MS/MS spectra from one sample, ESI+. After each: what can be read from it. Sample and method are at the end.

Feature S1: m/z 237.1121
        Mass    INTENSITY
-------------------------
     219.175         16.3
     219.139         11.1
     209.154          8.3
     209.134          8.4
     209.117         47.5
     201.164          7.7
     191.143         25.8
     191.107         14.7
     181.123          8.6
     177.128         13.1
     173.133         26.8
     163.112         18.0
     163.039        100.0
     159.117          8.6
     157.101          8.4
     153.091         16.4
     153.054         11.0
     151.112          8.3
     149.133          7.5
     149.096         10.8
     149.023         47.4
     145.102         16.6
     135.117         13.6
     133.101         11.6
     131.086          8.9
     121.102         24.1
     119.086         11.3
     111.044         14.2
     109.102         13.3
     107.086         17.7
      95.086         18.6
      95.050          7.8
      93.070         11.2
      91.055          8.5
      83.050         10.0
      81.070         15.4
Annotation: Likely formula C13H16O4 ([M+H]+, ion C13H17O4+). Retention time: 10.1 min.
Structure candidates for C13H16O4 [M+H]+, most likely first: Butyl methyl phthalate, CCCCOC(=O)c1ccccc1C(=O)OC (0.16) | other (0.84)
Peak assignments: 81.070 C6H9+ | 83.050 C5H7O+ | 91.055 C7H7+ | 93.070 C7H9+ | 95.050 C6H7O+ | 95.086 C7H11+ | 107.086 C8H11+ | 109.102 C8H13+ | 111.044 C6H7O2+ | 119.086 C9H11+ | 121.102 C9H13+ | 131.086 C10H11+ | 133.101 C10H13+ | 135.117 C10H15+ | 145.102 C11H13+ | 149.023 C8H5O3+ | 149.096 C10H13O+ | 149.133 C11H17+ | 151.112 C10H15O+ | 153.054 C8H9O3+ | 153.091 C9H13O2+ | 159.117 C12H15+ | 163.039 C9H7O3+ | 163.112 C11H15O+ | 181.123 C11H17O2+ | 191.107 C12H15O2+ | 209.117 C12H17O3+

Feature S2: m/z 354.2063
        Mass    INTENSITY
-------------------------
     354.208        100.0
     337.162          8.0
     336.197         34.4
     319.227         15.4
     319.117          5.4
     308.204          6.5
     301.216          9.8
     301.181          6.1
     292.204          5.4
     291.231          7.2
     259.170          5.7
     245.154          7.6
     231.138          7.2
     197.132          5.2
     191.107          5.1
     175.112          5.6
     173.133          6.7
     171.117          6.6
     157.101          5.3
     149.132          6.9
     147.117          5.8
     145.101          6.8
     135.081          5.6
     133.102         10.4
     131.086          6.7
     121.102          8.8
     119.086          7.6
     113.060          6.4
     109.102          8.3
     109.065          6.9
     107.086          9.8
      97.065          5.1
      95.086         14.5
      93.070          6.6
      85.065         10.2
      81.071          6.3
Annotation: The ion is C22H28NO3+. Retention time: 10.1 min.
Peak assignments: 81.071 C6H9+ | 85.065 C5H9O+ | 93.070 C7H9+ | 95.086 C7H11+ | 97.065 C6H9O+ | 107.086 C8H11+ | 109.065 C7H9O+ | 109.102 C8H13+ | 113.060 C6H9O2+ | 119.086 C9H11+ | 121.102 C9H13+ | 131.086 C10H11+ | 133.102 C10H13+ | 135.081 C9H11O+ | 145.101 C11H13+ | 147.117 C11H15+ | 149.132 C11H17+ | 171.117 C13H15+ | 173.133 C13H17+ | 175.112 C12H15O+ | 191.107 C12H15O2+ | 197.132 C15H17+ | 231.138 C15H19O2+ | 245.154 C16H21O2+ | 259.170 C17H23O2+ | 301.181 C19H25O3+ | 336.197 C22H26NO2+ | 354.208 precursor

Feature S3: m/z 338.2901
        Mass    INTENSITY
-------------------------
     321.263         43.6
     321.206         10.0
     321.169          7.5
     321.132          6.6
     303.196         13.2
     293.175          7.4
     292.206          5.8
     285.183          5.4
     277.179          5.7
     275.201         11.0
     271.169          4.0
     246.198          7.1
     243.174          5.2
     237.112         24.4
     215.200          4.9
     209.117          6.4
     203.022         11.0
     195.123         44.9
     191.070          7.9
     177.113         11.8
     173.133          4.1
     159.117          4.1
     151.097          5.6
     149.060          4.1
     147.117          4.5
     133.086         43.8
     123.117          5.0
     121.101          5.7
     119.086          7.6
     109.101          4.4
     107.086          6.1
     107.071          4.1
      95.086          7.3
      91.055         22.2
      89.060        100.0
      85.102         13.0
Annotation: Likely formula C17H36O5 ([M+NH4]+, ion C17H40NO5+). Retention time: 10.0 min.
Structure candidates for C17H36O5 [M+NH4]+, most likely first: 2-[2-[2-(2-nonoxyethoxy)ethoxy]ethoxy]ethanol, CCCCCCCCCOCCOCCOCCOCCO (0.18) | other (0.82)
Peak assignments: 85.102 C6H13+ | 91.055 C7H7+ | 95.086 C7H11+ | 107.071 C4H11O3+ | 107.086 C8H11+ | 109.101 C8H13+ | 119.086 C9H11+ | 121.101 C9H13+ | 123.117 C9H15+ | 147.117 C11H15+ | 151.097 C6H15O4+ | 159.117 C12H15+ | 173.133 C13H17+ | 195.123 C8H19O5+

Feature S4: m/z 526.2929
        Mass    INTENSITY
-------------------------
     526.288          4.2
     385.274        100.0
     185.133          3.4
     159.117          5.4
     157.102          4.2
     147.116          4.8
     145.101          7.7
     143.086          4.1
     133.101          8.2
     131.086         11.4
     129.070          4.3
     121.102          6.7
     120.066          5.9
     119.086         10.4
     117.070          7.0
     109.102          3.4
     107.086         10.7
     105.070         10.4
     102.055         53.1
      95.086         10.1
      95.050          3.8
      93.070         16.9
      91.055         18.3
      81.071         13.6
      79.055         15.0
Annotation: Lipid: LPE 22:6 (C27H44NO7P, [M+H]+). Retention time: 9.9 min.
Peak assignments: 79.055 C6H7+ | 81.071 C6H9+ | 91.055 C7H7+ | 93.070 C7H9+ | 95.086 C7H11+ | 102.055 C4H8NO2+ | 105.070 C8H9+ | 107.086 C8H11+ | 117.070 C9H9+ | 119.086 C9H11+ | 120.066 C4H10NO3+ | 121.102 C9H13+ | 129.070 C10H9+ | 131.086 C10H11+ | 133.101 C10H13+ | 143.086 C11H11+ | 145.101 C11H13+ | 147.116 C11H15+ | 159.117 C12H15+ | 385.274 C25H37O3+ | 526.288 precursor

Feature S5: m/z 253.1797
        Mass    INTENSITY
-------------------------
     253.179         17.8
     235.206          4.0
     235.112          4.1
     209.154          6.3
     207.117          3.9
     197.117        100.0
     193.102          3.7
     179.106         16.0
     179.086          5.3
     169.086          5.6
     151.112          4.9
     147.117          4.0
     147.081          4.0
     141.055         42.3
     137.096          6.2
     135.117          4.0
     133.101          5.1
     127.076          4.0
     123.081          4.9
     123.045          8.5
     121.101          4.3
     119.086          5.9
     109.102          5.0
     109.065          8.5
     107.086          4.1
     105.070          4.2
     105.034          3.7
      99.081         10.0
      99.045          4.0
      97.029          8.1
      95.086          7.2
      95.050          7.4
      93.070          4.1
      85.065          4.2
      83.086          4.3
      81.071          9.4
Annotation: The ion is C15H25O3+. Retention time: 9.9 min.
Peak assignments: 81.071 C6H9+ | 83.086 C6H11+ | 85.065 C5H9O+ | 93.070 C7H9+ | 95.050 C6H7O+ | 95.086 C7H11+ | 97.029 C5H5O2+ | 99.081 C6H11O+ | 105.070 C8H9+ | 107.086 C8H11+ | 109.065 C7H9O+ | 109.102 C8H13+ | 119.086 C9H11+ | 121.101 C9H13+ | 123.045 C7H7O2+ | 123.081 C8H11O+ | 133.101 C10H13+ | 135.117 C10H15+ | 137.096 C9H13O+ | 141.055 C7H9O3+ | 151.112 C10H15O+ | 169.086 C9H13O3+ | 179.106 C11H15O2+ | 197.117 C11H17O3+ | 209.154 C13H21O2+ | 253.179 precursor

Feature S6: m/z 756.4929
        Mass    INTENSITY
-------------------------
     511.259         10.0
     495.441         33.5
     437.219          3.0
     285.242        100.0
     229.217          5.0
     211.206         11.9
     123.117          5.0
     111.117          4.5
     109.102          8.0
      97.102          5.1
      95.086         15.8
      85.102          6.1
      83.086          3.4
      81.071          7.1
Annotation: Level 3: SQDG 14:0_14:0 | C37H70O12S | [M+NH4]+. Retention time: 10.2 min.
Peak assignments: 81.071 C6H9+ | 85.102 C6H13+ | 95.086 C7H11+ | 97.102 C7H13+ | 109.102 C8H13+ | 111.117 C8H15+ | 123.117 C9H15+ | 211.206 C14H27O+ | 229.217 C14H29O2+ | 285.242 C17H33O3+ | 511.259 C23H43O10S+

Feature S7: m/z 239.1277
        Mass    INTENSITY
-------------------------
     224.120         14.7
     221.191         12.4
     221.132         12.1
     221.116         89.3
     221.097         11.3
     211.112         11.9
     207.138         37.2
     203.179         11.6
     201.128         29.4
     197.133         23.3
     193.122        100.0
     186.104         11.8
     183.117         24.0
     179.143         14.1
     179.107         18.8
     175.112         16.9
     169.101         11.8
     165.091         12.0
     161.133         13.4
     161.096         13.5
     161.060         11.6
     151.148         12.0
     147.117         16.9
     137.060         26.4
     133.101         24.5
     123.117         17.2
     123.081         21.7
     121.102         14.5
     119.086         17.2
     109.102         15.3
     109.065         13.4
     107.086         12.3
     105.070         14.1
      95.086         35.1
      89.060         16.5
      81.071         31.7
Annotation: Likely formula C13H18O4 ([M+H]+, ion C13H19O4+). Retention time: 9.9 min.
Peak assignments: 81.071 C6H9+ | 89.060 C4H9O2+ | 95.086 C7H11+ | 105.070 C8H9+ | 107.086 C8H11+ | 109.065 C7H9O+ | 109.102 C8H13+ | 119.086 C9H11+ | 121.102 C9H13+ | 123.081 C8H11O+ | 123.117 C9H15+ | 133.101 C10H13+ | 137.060 C8H9O2+ | 147.117 C11H15+ | 151.148 C11H19+ | 161.060 C10H9O2+ | 161.096 C11H13O+ | 161.133 C12H17+ | 165.091 C10H13O2+ | 175.112 C12H15O+ | 179.107 C11H15O2+ | 186.104 C13H14O+• | 193.122 C12H17O2+

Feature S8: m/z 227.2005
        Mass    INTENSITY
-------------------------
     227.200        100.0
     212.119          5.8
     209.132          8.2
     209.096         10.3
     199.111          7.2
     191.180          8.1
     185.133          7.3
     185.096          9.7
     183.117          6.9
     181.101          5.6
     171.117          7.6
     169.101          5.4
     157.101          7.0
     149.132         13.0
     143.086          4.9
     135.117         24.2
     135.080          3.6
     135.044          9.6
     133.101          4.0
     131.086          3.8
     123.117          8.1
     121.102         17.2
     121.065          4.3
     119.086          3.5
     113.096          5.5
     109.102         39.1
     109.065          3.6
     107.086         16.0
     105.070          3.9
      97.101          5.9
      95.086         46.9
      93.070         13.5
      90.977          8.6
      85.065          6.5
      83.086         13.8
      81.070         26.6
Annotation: Likely formula C14H26O2 ([M+H]+, ion C14H27O2+). Retention time: 10.0 min.
Structure candidates for C14H26O2 [M+H]+, most likely first: 14-hydroxytetradec-9-en-2-one, CC(=O)CCCCCCC=CCCCCO (0.12) | other (0.88)
Peak assignments: 81.070 C6H9+ | 83.086 C6H11+ | 85.065 C5H9O+ | 93.070 C7H9+ | 95.086 C7H11+ | 97.101 C7H13+ | 105.070 C8H9+ | 107.086 C8H11+ | 109.065 C7H9O+ | 109.102 C8H13+ | 113.096 C7H13O+ | 119.086 C9H11+ | 121.102 C9H13+ | 123.117 C9H15+ | 149.132 C11H17+ | 191.180 C14H23+ | 227.200 precursor

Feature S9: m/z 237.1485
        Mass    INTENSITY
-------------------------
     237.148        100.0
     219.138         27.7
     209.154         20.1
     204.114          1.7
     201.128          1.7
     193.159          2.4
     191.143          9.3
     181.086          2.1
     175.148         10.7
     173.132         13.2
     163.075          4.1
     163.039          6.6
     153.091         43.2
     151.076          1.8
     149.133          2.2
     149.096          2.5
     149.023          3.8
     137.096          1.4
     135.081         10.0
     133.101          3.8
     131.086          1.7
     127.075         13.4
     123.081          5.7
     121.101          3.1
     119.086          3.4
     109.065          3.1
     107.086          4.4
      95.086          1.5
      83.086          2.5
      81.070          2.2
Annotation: The ion is C14H21O3+. Retention time: 9.9 min.
Peak assignments: 81.070 C6H9+ | 83.086 C6H11+ | 107.086 C8H11+ | 109.065 C7H9O+ | 119.086 C9H11+ | 121.101 C9H13+ | 123.081 C8H11O+ | 127.075 C7H11O2+ | 131.086 C10H11+ | 133.101 C10H13+ | 135.081 C9H11O+ | 149.096 C10H13O+ | 149.133 C11H17+ | 151.076 C9H11O2+ | 153.091 C9H13O2+ | 163.075 C10H11O2+ | 173.132 C13H17+ | 175.148 C13H19+ | 181.086 C10H13O3+ | 191.143 C13H19O+ | 193.159 C13H21O+ | 201.128 C14H17O+ | 209.154 C13H21O2+ | 219.138 C14H19O2+ | 237.148 precursor

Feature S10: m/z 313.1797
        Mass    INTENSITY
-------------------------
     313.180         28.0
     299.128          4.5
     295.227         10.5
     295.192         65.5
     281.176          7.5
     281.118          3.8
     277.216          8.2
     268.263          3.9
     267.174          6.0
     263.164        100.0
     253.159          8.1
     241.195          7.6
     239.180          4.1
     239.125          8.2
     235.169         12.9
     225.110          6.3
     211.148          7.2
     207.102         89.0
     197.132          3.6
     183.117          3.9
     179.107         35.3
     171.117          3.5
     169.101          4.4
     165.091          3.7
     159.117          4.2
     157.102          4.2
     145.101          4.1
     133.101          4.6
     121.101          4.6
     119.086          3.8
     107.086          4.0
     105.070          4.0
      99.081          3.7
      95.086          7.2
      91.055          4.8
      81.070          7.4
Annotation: The ion is C20H25O3+. Retention time: 9.9 min.
Peak assignments: 81.070 C6H9+ | 91.055 C7H7+ | 95.086 C7H11+ | 121.101 C9H13+ | 133.101 C10H13+ | 145.101 C11H13+ | 159.117 C12H15+ | 169.101 C13H13+ | 179.107 C11H15O2+ | 207.102 C12H15O3+ | 211.148 C16H19+ | 239.180 C18H23+ | 241.195 C18H25+ | 253.159 C18H21O+ | 263.164 C16H23O3+ | 313.180 precursor

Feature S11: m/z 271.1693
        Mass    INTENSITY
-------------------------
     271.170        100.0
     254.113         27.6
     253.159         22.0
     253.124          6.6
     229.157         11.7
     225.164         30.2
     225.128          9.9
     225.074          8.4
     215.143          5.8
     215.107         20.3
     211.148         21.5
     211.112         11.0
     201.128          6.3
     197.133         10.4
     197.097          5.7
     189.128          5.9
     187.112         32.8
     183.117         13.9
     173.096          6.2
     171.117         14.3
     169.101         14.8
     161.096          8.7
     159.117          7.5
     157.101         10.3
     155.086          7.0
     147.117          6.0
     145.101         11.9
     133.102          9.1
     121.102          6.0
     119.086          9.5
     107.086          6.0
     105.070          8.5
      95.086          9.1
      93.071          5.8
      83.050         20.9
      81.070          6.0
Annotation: The ion is C18H23O2+. Retention time: 10.1 min.
Peak assignments: 81.070 C6H9+ | 83.050 C5H7O+ | 93.071 C7H9+ | 95.086 C7H11+ | 105.070 C8H9+ | 107.086 C8H11+ | 119.086 C9H11+ | 121.102 C9H13+ | 133.102 C10H13+ | 145.101 C11H13+ | 147.117 C11H15+ | 155.086 C12H11+ | 159.117 C12H15+ | 161.096 C11H13O+ | 169.101 C13H13+ | 171.117 C13H15+ | 183.117 C14H15+ | 187.112 C13H15O+ | 189.128 C13H17O+ | 197.097 C14H13O+ | 197.133 C15H17+ | 201.128 C14H17O+ | 211.112 C15H15O+ | 211.148 C16H19+ | 215.107 C14H15O2+ | 215.143 C15H19O+ | 225.128 C16H17O+ | 225.164 C17H21+ | 253.159 C18H21O+ | 271.170 precursor

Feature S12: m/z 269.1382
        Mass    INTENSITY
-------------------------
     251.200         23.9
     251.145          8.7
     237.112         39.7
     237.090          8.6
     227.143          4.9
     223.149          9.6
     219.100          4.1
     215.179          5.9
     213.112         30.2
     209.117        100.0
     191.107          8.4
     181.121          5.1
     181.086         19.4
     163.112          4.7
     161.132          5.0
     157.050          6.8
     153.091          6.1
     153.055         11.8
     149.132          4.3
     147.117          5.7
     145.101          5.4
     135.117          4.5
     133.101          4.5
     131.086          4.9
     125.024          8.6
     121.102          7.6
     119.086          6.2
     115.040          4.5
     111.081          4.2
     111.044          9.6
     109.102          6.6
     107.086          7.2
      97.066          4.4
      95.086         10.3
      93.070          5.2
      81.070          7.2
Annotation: Likely formula C14H20O5 ([M+H]+, ion C14H21O5+). Retention time: 10.1 min.
Peak assignments: 81.070 C6H9+ | 93.070 C7H9+ | 95.086 C7H11+ | 97.066 C6H9O+ | 107.086 C8H11+ | 109.102 C8H13+ | 111.044 C6H7O2+ | 111.081 C7H11O+ | 115.040 C5H7O3+ | 119.086 C9H11+ | 121.102 C9H13+ | 125.024 C6H5O3+ | 131.086 C10H11+ | 133.101 C10H13+ | 135.117 C10H15+ | 145.101 C11H13+ | 147.117 C11H15+ | 149.132 C11H17+ | 153.055 C8H9O3+ | 153.091 C9H13O2+ | 157.050 C7H9O4+ | 161.132 C12H17+ | 163.112 C11H15O+ | 181.086 C10H13O3+ | 191.107 C12H15O2+ | 209.117 C12H17O3+ | 237.112 C13H17O4+

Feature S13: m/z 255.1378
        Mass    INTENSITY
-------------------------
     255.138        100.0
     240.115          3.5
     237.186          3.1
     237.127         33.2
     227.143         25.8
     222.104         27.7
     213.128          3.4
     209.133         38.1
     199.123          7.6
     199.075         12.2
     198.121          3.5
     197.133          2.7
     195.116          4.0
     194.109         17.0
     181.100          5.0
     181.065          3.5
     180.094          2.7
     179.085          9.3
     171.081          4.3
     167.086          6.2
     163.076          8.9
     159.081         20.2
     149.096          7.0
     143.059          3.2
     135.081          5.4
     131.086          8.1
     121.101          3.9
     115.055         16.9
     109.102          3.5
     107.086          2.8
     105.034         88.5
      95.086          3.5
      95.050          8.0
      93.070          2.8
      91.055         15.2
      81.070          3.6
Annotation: The ion is C17H19O2+. Retention time: 9.9 min.
Peak assignments: 81.070 C6H9+ | 91.055 C7H7+ | 95.050 C6H7O+ | 105.034 C7H5O+ | 115.055 C9H7+ | 121.101 C9H13+ | 131.086 C10H11+ | 135.081 C9H11O+ | 149.096 C10H13O+ | 159.081 C11H11O+ | 163.076 C10H11O2+ | 167.086 C13H11+ | 171.081 C12H11O+ | 179.085 C14H11+ | 194.109 C15H14+• | 199.075 C13H11O2+ | 209.133 C16H17+ | 222.104 C16H14O+• | 227.143 C16H19O+ | 237.127 C17H17O+ | 255.138 precursor

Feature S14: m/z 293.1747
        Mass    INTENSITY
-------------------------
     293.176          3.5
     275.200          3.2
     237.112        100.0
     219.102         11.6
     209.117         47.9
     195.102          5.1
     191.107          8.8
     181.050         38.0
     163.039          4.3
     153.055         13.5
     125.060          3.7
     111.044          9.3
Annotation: The ion is C17H25O4+. Retention time: 10.0 min.
Peak assignments: 111.044 C6H7O2+ | 153.055 C8H9O3+ | 163.039 C9H7O3+ | 181.050 C9H9O4+ | 191.107 C12H15O2+ | 195.102 C11H15O3+ | 209.117 C12H17O3+ | 219.102 C13H15O3+ | 237.112 C13H17O4+ | 293.176 precursor

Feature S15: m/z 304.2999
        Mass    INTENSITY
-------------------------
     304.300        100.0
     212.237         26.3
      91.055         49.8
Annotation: Benzododecinium, CCCCCCCCCCCC[N+](C)(C)Cc1ccccc1 or a close isomer (C21H38N, [M]+). Likely class: Benzene and substituted derivatives. Retention time: 10.1 min.
Structure candidates for C21H38N [M]+, most likely first: Benzododecinium, CCCCCCCCCCCC[N+](C)(C)Cc1ccccc1 (0.97) | other (0.03)
Peak assignments: 91.055 C7H7+ | 212.237 C14H30N+ | 304.300 precursor

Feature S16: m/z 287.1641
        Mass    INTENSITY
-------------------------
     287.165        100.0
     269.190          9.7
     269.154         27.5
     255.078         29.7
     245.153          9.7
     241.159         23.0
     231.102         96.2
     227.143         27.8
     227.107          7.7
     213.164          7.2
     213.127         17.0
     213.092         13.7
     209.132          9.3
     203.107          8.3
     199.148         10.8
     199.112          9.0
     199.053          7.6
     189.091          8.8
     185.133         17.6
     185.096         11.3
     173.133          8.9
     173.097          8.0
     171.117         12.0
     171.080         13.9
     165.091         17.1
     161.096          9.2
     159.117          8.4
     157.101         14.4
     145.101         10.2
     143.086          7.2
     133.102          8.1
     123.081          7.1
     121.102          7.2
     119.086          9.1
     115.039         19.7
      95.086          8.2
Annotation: The ion is C18H23O3+. Retention time: 9.9 min.
Peak assignments: 95.086 C7H11+ | 115.039 C5H7O3+ | 119.086 C9H11+ | 121.102 C9H13+ | 123.081 C8H11O+ | 133.102 C10H13+ | 143.086 C11H11+ | 145.101 C11H13+ | 159.117 C12H15+ | 161.096 C11H13O+ | 165.091 C10H13O2+ | 171.080 C12H11O+ | 171.117 C13H15+ | 173.133 C13H17+ | 185.096 C13H13O+ | 185.133 C14H17+ | 189.091 C12H13O2+ | 199.112 C14H15O+ | 199.148 C15H19+ | 203.107 C13H15O2+ | 213.092 C14H13O2+ | 213.127 C15H17O+ | 213.164 C16H21+ | 227.107 C15H15O2+ | 227.143 C16H19O+ | 231.102 C14H15O3+ | 241.159 C17H21O+ | 269.154 C18H21O2+ | 287.165 precursor

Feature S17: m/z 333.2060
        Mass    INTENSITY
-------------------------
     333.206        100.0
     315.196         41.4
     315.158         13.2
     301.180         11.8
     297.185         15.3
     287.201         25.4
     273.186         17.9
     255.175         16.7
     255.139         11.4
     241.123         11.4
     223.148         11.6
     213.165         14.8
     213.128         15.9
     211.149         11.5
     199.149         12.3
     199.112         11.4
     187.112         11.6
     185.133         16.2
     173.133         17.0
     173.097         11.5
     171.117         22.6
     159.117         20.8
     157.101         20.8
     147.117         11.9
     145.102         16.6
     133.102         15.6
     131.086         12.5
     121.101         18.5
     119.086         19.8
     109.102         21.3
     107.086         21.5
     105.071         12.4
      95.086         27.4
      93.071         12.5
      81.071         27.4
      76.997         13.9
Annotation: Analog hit: 3,8,12,16-tetramethyl-7,18-dioxatricyclo[13.3.0.06,8]octadeca-2,11,15-trien-17-one | CC1=CCCC2(C)OC2CCC(C)=CC2OC(=O)C(C)=C2CC1 | [M+H]+ | delta +15.9949 | +O. 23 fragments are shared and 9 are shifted. That gives C20H28O4 ([M+H]+). The scaffold is a hypothesis. Retention time: 10.1 min.
Peak assignments: 81.071 C6H9+ | 93.071 C7H9+ | 95.086 C7H11+ | 105.071 C8H9+ | 107.086 C8H11+ | 109.102 C8H13+ | 119.086 C9H11+ | 121.101 C9H13+ | 131.086 C10H11+ | 133.102 C10H13+ | 145.102 C11H13+ | 147.117 C11H15+ | 159.117 C12H15+ | 171.117 C13H15+ | 173.133 C13H17+ | 185.133 C14H17+ | 187.112 C13H15O+ | 199.112 C14H15O+ | 211.149 C16H19+ | 213.128 C15H17O+ | 213.165 C16H21+ | 223.148 C17H19+ | 255.139 C17H19O2+ | 273.186 C18H25O2+ | 287.201 C19H27O2+ | 297.185 C20H25O2+ | 315.196 C20H27O3+ | 333.206 precursor

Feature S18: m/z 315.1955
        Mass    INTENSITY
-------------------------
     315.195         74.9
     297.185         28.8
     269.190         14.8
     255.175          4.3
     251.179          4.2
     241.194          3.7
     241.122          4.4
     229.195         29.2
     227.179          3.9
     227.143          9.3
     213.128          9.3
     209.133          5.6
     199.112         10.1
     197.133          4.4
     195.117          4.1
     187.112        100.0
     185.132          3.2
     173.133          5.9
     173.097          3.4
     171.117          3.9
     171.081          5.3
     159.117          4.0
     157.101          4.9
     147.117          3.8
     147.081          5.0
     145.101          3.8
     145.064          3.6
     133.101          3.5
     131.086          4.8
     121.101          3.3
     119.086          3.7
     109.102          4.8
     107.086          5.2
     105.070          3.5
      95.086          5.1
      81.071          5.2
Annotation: The ion is C20H27O3+. Retention time: 10.1 min.
Peak assignments: 81.071 C6H9+ | 95.086 C7H11+ | 107.086 C8H11+ | 109.102 C8H13+ | 131.086 C10H11+ | 147.081 C10H11O+ | 159.117 C12H15+ | 171.081 C12H11O+ | 173.133 C13H17+ | 187.112 C13H15O+ | 195.117 C15H15+ | 197.133 C15H17+ | 199.112 C14H15O+ | 209.133 C16H17+ | 213.128 C15H17O+ | 227.143 C16H19O+ | 229.195 C17H25+ | 241.122 C16H17O2+ | 255.175 C18H23O+ | 269.190 C19H25O+ | 297.185 C20H25O2+ | 315.195 precursor

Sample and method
Source given for the study: environmental samples
Mass spectrometer: Q Exactive
Preparation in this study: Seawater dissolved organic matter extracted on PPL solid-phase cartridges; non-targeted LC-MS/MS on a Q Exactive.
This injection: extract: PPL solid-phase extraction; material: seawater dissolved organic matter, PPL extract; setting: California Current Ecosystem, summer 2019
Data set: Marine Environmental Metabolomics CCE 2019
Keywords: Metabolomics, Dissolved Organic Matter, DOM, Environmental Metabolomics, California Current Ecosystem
